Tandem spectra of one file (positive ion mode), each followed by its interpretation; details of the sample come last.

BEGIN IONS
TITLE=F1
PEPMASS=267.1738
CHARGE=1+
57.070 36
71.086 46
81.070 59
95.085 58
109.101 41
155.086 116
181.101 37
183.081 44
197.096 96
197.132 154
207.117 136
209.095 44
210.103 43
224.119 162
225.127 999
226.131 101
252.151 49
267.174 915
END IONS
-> Ion formula C19H23O+; adduct and structure open. (p = 1.00). tR 6.9 min.
Fragment ions: 267.174: C19H23O+ (precursor) | 225.127: C16H17O+ loss of C3H6 | 224.119: C16H16O+• | 209.095: C15H13O+ loss of C4H10 | 207.117: C16H15+ loss of C3H8O | 197.132: C15H17+ loss of C4H6O | 197.096: C14H13O+ loss of C5H10 | 183.081: C13H11O+ loss of C6H12 | 155.086: C12H11+ loss of C7H12O | 109.101: C8H13+ loss of C11H10O | 95.085: C7H11+ loss of C12H12O | 81.070: C6H9+ loss of C13H14O | 71.086: C5H11+ loss of C14H12O

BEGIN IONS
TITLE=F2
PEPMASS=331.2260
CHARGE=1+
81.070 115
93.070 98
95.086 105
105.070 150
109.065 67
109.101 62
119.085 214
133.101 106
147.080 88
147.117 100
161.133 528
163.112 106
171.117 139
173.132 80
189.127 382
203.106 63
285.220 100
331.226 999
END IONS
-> Ion formula C21H31O3+; adduct and structure open. Class: Prenol lipids. (p = 1.00). tR 6.7 min.
Fragment ions: 331.226: C21H31O3+ (precursor) | 285.220: C20H29O+ loss of CH2O2 | 203.106: C13H15O2+ loss of C8H16O | 189.127: C13H17O+ loss of C8H14O2 | 173.132: C13H17+ loss of C8H14O3 | 171.117: C13H15+ loss of C8H16O3 | 163.112: C11H15O+ loss of C10H16O2 | 161.133: C12H17+ loss of C9H14O3 | 147.117: C11H15+ loss of C10H16O3 | 147.080: C10H11O+ loss of C11H20O2 | 133.101: C10H13+ loss of C11H18O3 | 119.085: C9H11+ | 109.101: C8H13+ | 109.065: C7H9O+ | 105.070: C8H9+ | 95.086: C7H11+ | 93.070: C7H9+ | 81.070: C6H9+

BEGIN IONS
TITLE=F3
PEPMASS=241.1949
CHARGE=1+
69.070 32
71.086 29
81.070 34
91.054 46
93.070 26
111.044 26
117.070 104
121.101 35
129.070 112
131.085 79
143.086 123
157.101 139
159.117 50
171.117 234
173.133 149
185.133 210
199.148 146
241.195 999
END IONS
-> Ion formula C18H25+; adduct and structure open. (p = 0.99). tR 6.6 min.
Fragment ions: 241.195: C18H25+ (precursor) | 199.148: C15H19+ loss of C3H6 | 185.133: C14H17+ loss of C4H8 | 173.133: C13H17+ loss of C5H8 | 171.117: C13H15+ loss of C5H10 | 159.117: C12H15+ loss of C6H10 | 157.101: C12H13+ loss of C6H12 | 143.086: C11H11+ loss of C7H14 | 131.085: C10H11+ loss of C8H14 | 129.070: C10H9+ loss of C8H16 | 121.101: C9H13+ loss of C9H12 | 117.070: C9H9+ loss of C9H16 | 93.070: C7H9+ loss of C11H16 | 91.054: C7H7+ loss of C11H18 | 81.070: C6H9+ loss of C12H16 | 71.086: C5H11+ loss of C13H14 | 69.070: C5H9+ loss of C13H16

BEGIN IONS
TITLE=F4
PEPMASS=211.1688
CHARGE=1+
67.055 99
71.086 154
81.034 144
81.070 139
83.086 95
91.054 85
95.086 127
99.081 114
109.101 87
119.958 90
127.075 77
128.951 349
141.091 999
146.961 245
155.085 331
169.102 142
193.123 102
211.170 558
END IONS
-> Ion formula C13H23O2+; adduct and structure open. (p = 0.98). tR 6.3 min.
Fragment ions: 211.170: C13H23O2+ (precursor) | 141.091: C8H13O2+ loss of C5H10 | 127.075: C7H11O2+ loss of C6H12 | 109.101: C8H13+ loss of C5H10O2 | 99.081: C6H11O+ loss of C7H12O | 95.086: C7H11+ loss of C6H12O2 | 91.054: C7H7+ loss of C6H16O2 | 83.086: C6H11+ loss of C7H12O2 | 81.070: C6H9+ loss of C7H14O2 | 81.034: C5H5O+ loss of C8H18O | 71.086: C5H11+ loss of C8H12O2 | 67.055: C5H7+ loss of C8H16O2

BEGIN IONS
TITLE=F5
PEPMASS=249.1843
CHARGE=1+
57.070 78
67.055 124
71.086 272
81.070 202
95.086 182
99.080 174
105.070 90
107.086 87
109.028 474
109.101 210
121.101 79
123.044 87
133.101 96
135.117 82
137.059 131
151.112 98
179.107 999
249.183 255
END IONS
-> Ion formula C16H25O2+; adduct and structure open. (p = 0.99). tR 6.4 min.
Fragment ions: 249.183: C16H25O2+ (precursor) | 179.107: C11H15O2+ loss of C5H10 | 151.112: C10H15O+ loss of C6H10O | 137.059: C8H9O2+ loss of C8H16 | 135.117: C10H15+ loss of C6H10O2 | 133.101: C10H13+ loss of C6H12O2 | 123.044: C7H7O2+ loss of C9H18 | 121.101: C9H13+ loss of C7H12O2 | 109.101: C8H13+ loss of C8H12O2 | 109.028: C6H5O2+ loss of C10H20 | 107.086: C8H11+ loss of C8H14O2 | 105.070: C8H9+ loss of C8H16O2 | 99.080: C6H11O+ loss of C10H14O | 95.086: C7H11+ loss of C9H14O2 | 81.070: C6H9+ loss of C10H16O2 | 71.086: C5H11+ loss of C11H14O2 | 67.055: C5H7+ loss of C11H18O2 | 57.070: C4H9+ loss of C12H16O2

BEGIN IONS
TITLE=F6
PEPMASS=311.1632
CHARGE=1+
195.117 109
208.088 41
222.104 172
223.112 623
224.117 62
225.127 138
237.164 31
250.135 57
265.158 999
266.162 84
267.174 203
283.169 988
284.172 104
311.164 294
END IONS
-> Ion formula C20H23O3+; adduct and structure open. (p = 0.97). tR 6.3 min.
Fragment ions: 311.164: C20H23O3+ (precursor) | 283.169: C19H23O2+ loss of CO | 267.174: C19H23O+ loss of CO2 | 265.158: C19H21O+ loss of CH2O2 | 225.127: C16H17O+ loss of C4H6O2 | 223.112: C16H15O+ loss of C4H8O2 | 222.104: C16H14O+• | 195.117: C15H15+ loss of C5H8O3

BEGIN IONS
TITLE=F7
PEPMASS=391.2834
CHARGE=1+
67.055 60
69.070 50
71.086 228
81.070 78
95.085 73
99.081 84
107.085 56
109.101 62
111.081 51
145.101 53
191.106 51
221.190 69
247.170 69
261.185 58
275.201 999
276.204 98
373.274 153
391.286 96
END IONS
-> Ion formula C24H39O4+; adduct and structure open. (p = 0.95). tR 7.0 min.
Fragment ions: 391.286: C24H39O4+ (precursor) | 373.274: C24H37O3+ loss of H2O | 275.201: C18H27O2+ loss of C6H12O2 | 261.185: C17H25O2+ loss of C7H14O2 | 247.170: C16H23O2+ loss of C8H16O2 | 221.190: C15H25O+ loss of C9H14O3 | 191.106: C12H15O2+ | 145.101: C11H13+ | 111.081: C7H11O+ | 109.101: C8H13+ | 107.085: C8H11+ | 99.081: C6H11O+ | 95.085: C7H11+ | 81.070: C6H9+ | 71.086: C5H11+ | 69.070: C5H9+ | 67.055: C5H7+

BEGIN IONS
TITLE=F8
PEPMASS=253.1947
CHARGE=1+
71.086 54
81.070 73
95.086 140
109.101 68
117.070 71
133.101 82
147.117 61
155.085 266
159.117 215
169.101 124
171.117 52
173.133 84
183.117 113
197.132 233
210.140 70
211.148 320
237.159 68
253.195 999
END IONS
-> Ion formula C19H25+; adduct and structure open. (p = 1.00). tR 6.6 min.
Fragment ions: 253.195: C19H25+ (precursor) | 211.148: C16H19+ loss of C3H6 | 210.140: C16H18+• | 197.132: C15H17+ loss of C4H8 | 183.117: C14H15+ loss of C5H10 | 173.133: C13H17+ loss of C6H8 | 171.117: C13H15+ loss of C6H10 | 169.101: C13H13+ loss of C6H12 | 159.117: C12H15+ loss of C7H10 | 155.085: C12H11+ loss of C7H14 | 147.117: C11H15+ loss of C8H10 | 133.101: C10H13+ loss of C9H12 | 117.070: C9H9+ loss of C10H16 | 109.101: C8H13+ loss of C11H12 | 95.086: C7H11+ loss of C12H14 | 81.070: C6H9+ loss of C13H16 | 71.086: C5H11+ loss of C14H14

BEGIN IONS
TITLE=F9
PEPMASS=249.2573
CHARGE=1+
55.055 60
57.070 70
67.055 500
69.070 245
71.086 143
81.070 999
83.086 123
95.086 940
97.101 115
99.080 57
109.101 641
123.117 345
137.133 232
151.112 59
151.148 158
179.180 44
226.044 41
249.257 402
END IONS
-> Ion formula C18H33+; adduct and structure open. (p = 1.00). tR 6.8 min.
Fragment ions: 249.257: C18H33+ (precursor) | 179.180: C13H23+ loss of C5H10 | 151.148: C11H19+ loss of C7H14 | 137.133: C10H17+ loss of C8H16 | 123.117: C9H15+ loss of C9H18 | 109.101: C8H13+ loss of C10H20 | 97.101: C7H13+ loss of C11H20 | 95.086: C7H11+ loss of C11H22 | 83.086: C6H11+ loss of C12H22 | 81.070: C6H9+ loss of C12H24 | 71.086: C5H11+ loss of C13H22 | 69.070: C5H9+ loss of C13H24 | 67.055: C5H7+ loss of C13H26 | 57.070: C4H9+ loss of C14H24 | 55.055: C4H7+ loss of C14H26

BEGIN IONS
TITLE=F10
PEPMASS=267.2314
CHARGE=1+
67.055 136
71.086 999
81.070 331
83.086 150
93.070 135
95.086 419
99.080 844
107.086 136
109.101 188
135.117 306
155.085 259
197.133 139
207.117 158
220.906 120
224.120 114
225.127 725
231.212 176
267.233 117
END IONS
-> Ion formula C17H31O2+; adduct and structure open. (p = 0.99). tR 6.8 min.
Fragment ions: 267.233: C17H31O2+ (precursor) | 231.212: C17H27+ loss of 2 H2O | 135.117: C10H15+ loss of C7H16O2 | 109.101: C8H13+ loss of C9H18O2 | 107.086: C8H11+ loss of C9H20O2 | 99.080: C6H11O+ loss of C11H20O | 95.086: C7H11+ loss of C10H20O2 | 93.070: C7H9+ loss of C10H22O2 | 83.086: C6H11+ loss of C11H20O2 | 81.070: C6H9+ loss of C11H22O2 | 71.086: C5H11+ loss of C12H20O2 | 67.055: C5H7+

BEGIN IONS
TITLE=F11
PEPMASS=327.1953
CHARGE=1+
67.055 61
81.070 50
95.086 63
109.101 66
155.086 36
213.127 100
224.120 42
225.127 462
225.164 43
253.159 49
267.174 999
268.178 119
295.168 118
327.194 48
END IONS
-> C21H27O3+; most likely C21H26O3 as [M+H]+. No structure assigned. Class: Prenol lipids. (p = 0.72). tR 6.7 min.
Fragment ions: 327.194: C21H27O3+ (precursor) | 267.174: C19H23O+ loss of C2H4O2 | 253.159: C18H21O+ loss of C3H6O2 | 225.164: C17H21+ loss of C4H6O3 | 225.127: C16H17O+ loss of C5H10O2 | 213.127: C15H17O+ loss of C6H10O2 | 109.101: C8H13+ | 95.086: C7H11+ | 81.070: C6H9+ | 67.055: C5H7+
Chance of each structure: COC(=O)C1(C)CCCC2(C)C1=CC(=O)c1cc(C(C)C)ccc12 as [M+H]+, p=0.44 | COC(=O)C1(C)CCCC2(C)c3ccc(C(C)C)cc3C(=O)C(O)C12 as [M+H-H2O]+, p=0.16 | none of these, p=0.40

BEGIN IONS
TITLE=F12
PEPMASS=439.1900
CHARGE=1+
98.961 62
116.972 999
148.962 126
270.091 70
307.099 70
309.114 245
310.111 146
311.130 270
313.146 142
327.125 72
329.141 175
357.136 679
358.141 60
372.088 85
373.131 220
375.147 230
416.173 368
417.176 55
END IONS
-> Not annotated. tR 7.0 min.

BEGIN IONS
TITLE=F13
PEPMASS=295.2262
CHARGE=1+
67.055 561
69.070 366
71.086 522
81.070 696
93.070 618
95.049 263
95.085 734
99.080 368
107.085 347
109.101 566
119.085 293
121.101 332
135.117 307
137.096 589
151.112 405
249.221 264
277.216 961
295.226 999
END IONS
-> Ion formula C18H31O3+; adduct and structure open. (p = 1.00). tR 6.3 min.
Fragment ions: 295.226: C18H31O3+ (precursor) | 277.216: C18H29O2+ loss of H2O | 249.221: C17H29O+ loss of CH2O2 | 151.112: C10H15O+ loss of C8H16O2 | 137.096: C9H13O+ loss of C9H18O2 | 135.117: C10H15+ loss of C8H16O3 | 121.101: C9H13+ loss of C9H18O3 | 119.085: C9H11+ loss of C9H20O3 | 109.101: C8H13+ loss of C10H18O3 | 107.085: C8H11+ loss of C10H20O3 | 99.080: C6H11O+ loss of C12H20O2 | 95.085: C7H11+ | 95.049: C6H7O+ | 93.070: C7H9+ | 81.070: C6H9+ | 71.086: C5H11+ | 69.070: C5H9+ | 67.055: C5H7+

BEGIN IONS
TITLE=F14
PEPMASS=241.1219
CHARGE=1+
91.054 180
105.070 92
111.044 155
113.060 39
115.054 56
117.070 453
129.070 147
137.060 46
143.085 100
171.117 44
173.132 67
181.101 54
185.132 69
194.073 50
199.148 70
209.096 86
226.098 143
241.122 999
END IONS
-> Ion formula C16H17O2+; adduct and structure open. (p = 1.00). tR 6.5 min.
Fragment ions: 241.122: C16H17O2+ (precursor) | 226.098: C15H14O2+• | 209.096: C15H13O+ loss of CH4O | 194.073: C14H10O+• | 185.132: C14H17+ loss of C2O2 | 181.101: C14H13+ loss of C2H4O2 | 171.117: C13H15+ loss of C3H2O2 | 143.085: C11H11+ loss of C5H6O2 | 137.060: C8H9O2+ loss of C8H8 | 129.070: C10H9+ loss of C6H8O2 | 117.070: C9H9+ loss of C7H8O2 | 115.054: C9H7+ loss of C7H10O2 | 113.060: C6H9O2+ loss of C10H8 | 111.044: C6H7O2+ loss of C10H10 | 105.070: C8H9+ loss of C8H8O2 | 91.054: C7H7+ loss of C9H10O2

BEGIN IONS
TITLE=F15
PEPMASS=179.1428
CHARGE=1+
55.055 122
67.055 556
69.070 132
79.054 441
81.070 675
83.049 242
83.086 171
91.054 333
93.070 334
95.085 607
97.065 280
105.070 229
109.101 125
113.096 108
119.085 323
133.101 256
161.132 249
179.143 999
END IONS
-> Ion formula C12H19O+; adduct and structure open. (p = 0.99). tR 6.5 min.
Fragment ions: 179.143: C12H19O+ (precursor) | 161.132: C12H17+ loss of H2O | 133.101: C10H13+ loss of C2H6O | 119.085: C9H11+ loss of C3H8O | 113.096: C7H13O+ loss of C5H6 | 109.101: C8H13+ loss of C4H6O | 105.070: C8H9+ loss of C4H10O | 97.065: C6H9O+ loss of C6H10 | 95.085: C7H11+ loss of C5H8O | 93.070: C7H9+ loss of C5H10O | 91.054: C7H7+ loss of C5H12O | 83.086: C6H11+ loss of C6H8O | 83.049: C5H7O+ loss of C7H12 | 81.070: C6H9+ loss of C6H10O | 79.054: C6H7+ loss of C6H12O | 69.070: C5H9+ loss of C7H10O | 67.055: C5H7+ loss of C7H12O | 55.055: C4H7+ loss of C8H12O

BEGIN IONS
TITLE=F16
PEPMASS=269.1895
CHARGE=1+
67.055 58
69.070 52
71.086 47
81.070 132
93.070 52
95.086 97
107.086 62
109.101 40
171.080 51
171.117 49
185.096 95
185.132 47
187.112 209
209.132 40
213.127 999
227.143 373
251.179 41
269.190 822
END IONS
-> Ion formula C19H25O+; adduct and structure open. (p = 1.00). tR 6.7 min.
Fragment ions: 269.190: C19H25O+ (precursor) | 251.179: C19H23+ loss of H2O | 227.143: C16H19O+ loss of C3H6 | 213.127: C15H17O+ loss of C4H8 | 209.132: C16H17+ loss of C3H8O | 187.112: C13H15O+ loss of C6H10 | 185.132: C14H17+ loss of C5H8O | 185.096: C13H13O+ loss of C6H12 | 171.117: C13H15+ loss of C6H10O | 171.080: C12H11O+ loss of C7H14 | 109.101: C8H13+ loss of C11H12O | 107.086: C8H11+ loss of C11H14O | 95.086: C7H11+ loss of C12H14O | 93.070: C7H9+ loss of C12H16O | 81.070: C6H9+ loss of C13H16O | 71.086: C5H11+ loss of C14H14O | 69.070: C5H9+ | 67.055: C5H7+

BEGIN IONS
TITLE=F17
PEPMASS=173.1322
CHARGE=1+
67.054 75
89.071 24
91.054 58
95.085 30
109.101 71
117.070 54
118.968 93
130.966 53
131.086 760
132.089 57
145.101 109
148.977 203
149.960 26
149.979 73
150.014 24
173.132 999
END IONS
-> Ion formula C13H17+; adduct and structure open. (p = 0.99). tR 6.4 min.
Fragment ions: 173.132: C13H17+ (precursor) | 145.101: C11H13+ loss of C2H4 | 131.086: C10H11+ loss of C3H6 | 117.070: C9H9+ loss of C4H8 | 109.101: C8H13+ loss of C5H4 | 91.054: C7H7+ loss of C6H10 | 67.054: C5H7+ loss of C8H10

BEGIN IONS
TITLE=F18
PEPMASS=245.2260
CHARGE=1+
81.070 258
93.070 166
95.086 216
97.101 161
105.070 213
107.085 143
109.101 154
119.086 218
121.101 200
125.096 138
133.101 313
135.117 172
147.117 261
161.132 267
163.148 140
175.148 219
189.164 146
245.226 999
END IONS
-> Ion formula C18H29+; adduct and structure open. (p = 1.00). tR 6.5 min.
Fragment ions: 245.226: C18H29+ (precursor) | 189.164: C14H21+ loss of C4H8 | 175.148: C13H19+ loss of C5H10 | 163.148: C12H19+ loss of C6H10 | 161.132: C12H17+ loss of C6H12 | 147.117: C11H15+ loss of C7H14 | 135.117: C10H15+ loss of C8H14 | 133.101: C10H13+ loss of C8H16 | 121.101: C9H13+ loss of C9H16 | 119.086: C9H11+ loss of C9H18 | 109.101: C8H13+ loss of C10H16 | 107.085: C8H11+ loss of C10H18 | 105.070: C8H9+ loss of C10H20 | 97.101: C7H13+ loss of C11H16 | 95.086: C7H11+ loss of C11H18 | 93.070: C7H9+ loss of C11H20 | 81.070: C6H9+ loss of C12H20

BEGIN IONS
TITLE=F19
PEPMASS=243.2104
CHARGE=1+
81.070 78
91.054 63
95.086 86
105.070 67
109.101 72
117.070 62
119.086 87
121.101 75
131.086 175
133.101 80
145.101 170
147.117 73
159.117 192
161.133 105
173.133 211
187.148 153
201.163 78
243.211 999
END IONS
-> Ion formula C18H27+; adduct and structure open. (p = 1.00). tR 6.3 min.
Fragment ions: 243.211: C18H27+ (precursor) | 201.163: C15H21+ loss of C3H6 | 187.148: C14H19+ loss of C4H8 | 173.133: C13H17+ loss of C5H10 | 161.133: C12H17+ loss of C6H10 | 159.117: C12H15+ loss of C6H12 | 147.117: C11H15+ loss of C7H12 | 145.101: C11H13+ loss of C7H14 | 133.101: C10H13+ loss of C8H14 | 131.086: C10H11+ loss of C8H16 | 121.101: C9H13+ loss of C9H14 | 119.086: C9H11+ loss of C9H16 | 117.070: C9H9+ loss of C9H18 | 109.101: C8H13+ loss of C10H14 | 105.070: C8H9+ loss of C10H18 | 95.086: C7H11+ loss of C11H16 | 91.054: C7H7+ loss of C11H20 | 81.070: C6H9+ loss of C12H18
Chance of each structure for C18H28O [M+H-H2O]+: CCC=CCC=CCC=CC=CC(O)CC=CCC (in silico), p=0.04 | CCC=CCC=CC=CC(O)CC=CCC=CCC (in silico), p=0.03 | CCC=CCC=CCC=CCC=CC=CC(O)CC (in silico), p=0.03 | none of these, p=0.90

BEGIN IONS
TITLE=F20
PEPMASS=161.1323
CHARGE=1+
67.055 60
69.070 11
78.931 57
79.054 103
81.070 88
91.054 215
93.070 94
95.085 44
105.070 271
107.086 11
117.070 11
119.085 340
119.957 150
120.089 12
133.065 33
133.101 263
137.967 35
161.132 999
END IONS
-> Ion formula C12H17+; adduct and structure open. (p = 0.99). tR 6.5 min.
Fragment ions: 161.132: C12H17+ (precursor) | 133.101: C10H13+ loss of C2H4 | 119.085: C9H11+ loss of C3H6 | 105.070: C8H9+ loss of C4H8 | 95.085: C7H11+ loss of C5H6 | 93.070: C7H9+ loss of C5H8 | 91.054: C7H7+ loss of C5H10 | 81.070: C6H9+ loss of C6H8 | 79.054: C6H7+ loss of C6H10 | 67.055: C5H7+ loss of C7H10

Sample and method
Acquired on: Q Exactive
Preparation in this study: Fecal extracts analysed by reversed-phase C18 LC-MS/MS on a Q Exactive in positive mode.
Run details: run type: medium control
Data set: ONR Primary - Rat - fecal
Repository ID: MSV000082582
